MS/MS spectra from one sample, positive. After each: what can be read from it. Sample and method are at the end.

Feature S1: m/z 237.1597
strong (>30%): 237.1599 [C13H21N2O2+ precursor] 137.1075 [C8H13N2+] 101.0597 [C5H9O2+] 55.0548 [C4H7+]
medium (5-30%): 221.0367 193.0416 91.0542 [C7H7+] 83.0495 [C5H7O+]
weak (<5%): 145.9651 59.0497 [C3H7O+]
ID: The ion is C13H21N2O2+. Elutes at 79 s.

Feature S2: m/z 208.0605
strong (>30%): 162.0552 [C9H8NO2+ (CH2O2 lost)] 84.9599
medium (5-30%): 208.0609 [C10H10NO4+ precursor] 163.0587 149.0599 [C9H9O2+ (CHNO2 lost)] 143.9971 125.9863 102.9704
weak (<5%): 149.1080 120.9807
ID: C10H10NO4+; most likely C10H9NO4 as [M+H]+. No structure assigned. Elutes at 88 s.
Candidates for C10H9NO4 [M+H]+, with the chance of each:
  2-(6-hydroxy-2-oxo-1,3-dihydroindol-3-yl)acetic acid, O=C(O)CC1C(=O)Nc2cc(O)ccc21 0.09
  2-(7-hydroxy-2-oxo-1,3-dihydroindol-3-yl)acetic acid, O=C(O)CC1C(=O)Nc2c(O)cccc21 0.06
  2-(5-hydroxy-2-oxo-1,3-dihydroindol-3-yl)acetic acid, O=C(O)CC1C(=O)Nc2ccc(O)cc21 (in silico) 0.04
  2-(5,6-dihydroxy-1H-indol-3-yl)acetic acid, O=C(O)Cc1c[nH]c2cc(O)c(O)cc12 0.03
  something else 0.78

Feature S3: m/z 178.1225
strong (>30%): 178.1224 [C11H16NO+ precursor] 119.0492 [C8H7O+ (C3H9N lost)]
medium (5-30%): 155.9751 131.9747 91.0545 [C7H7+ (C4H9NO lost)] 88.0217 58.0657 [C3H8N+]
weak (<5%): 90.9480 69.0441
ID: The ion is C11H16NO+. Elutes at 106 s.
Candidates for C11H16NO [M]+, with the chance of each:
  trimethyl(phenacyl)azanium, C[N+](C)(C)CC(=O)c1ccccc1 0.23
  (3-formylphenyl)methyl-trimethylazanium, C[N+](C)(C)Cc1cccc(C=O)c1 0.18
  (2-formylphenyl)methyl-trimethylazanium, C[N+](C)(C)Cc1ccccc1C=O 0.17
  (4-formylphenyl)methyl-trimethylazanium, C[N+](C)(C)Cc1ccc(C=O)cc1 0.04
  something else 0.38

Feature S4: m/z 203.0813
strong (>30%): 203.0816 [C11H11N2O2+ precursor] 157.0762 [C10H9N2+ (CH2O2 lost)]
medium (5-30%): 143.1183 130.0648 [C9H8N+ (C2H3NO2 lost)] 86.0967
weak (<5%): 64.0128
ID: C11H11N2O2+; most likely C11H10N2O2 as [M+H]+. No structure assigned. Elutes at 118 s.

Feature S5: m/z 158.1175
strong (>30%): 158.1177 [C8H16NO2+ precursor] 97.0649 [C6H9O+ (C2H7NO lost)]
medium (5-30%): 97.1013 [C7H13+ (CH3NO2 lost)] 69.0703 [C5H9+ (C3H7NO2 lost)] 55.0548 [C4H7+]
weak (<5%): 140.1070 [C8H14NO+ (H2O lost)] 125.0026 117.9595 112.1123 98.0686 95.0854 70.0654 [C4H8N+ (C4H8O2 lost)] 57.0340 [C3H5O+] 55.9348
ID: The ion is C8H16NO2+. Elutes at 121 s.

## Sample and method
Organism or sample type: Rattus norvegicus
Instrument: Q Exactive
Preparation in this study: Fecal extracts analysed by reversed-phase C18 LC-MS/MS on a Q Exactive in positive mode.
Setting: chronic disruption of rhythms
Treatment: control diet
Material: feces
Project: ONR Primary - Rat - fecal
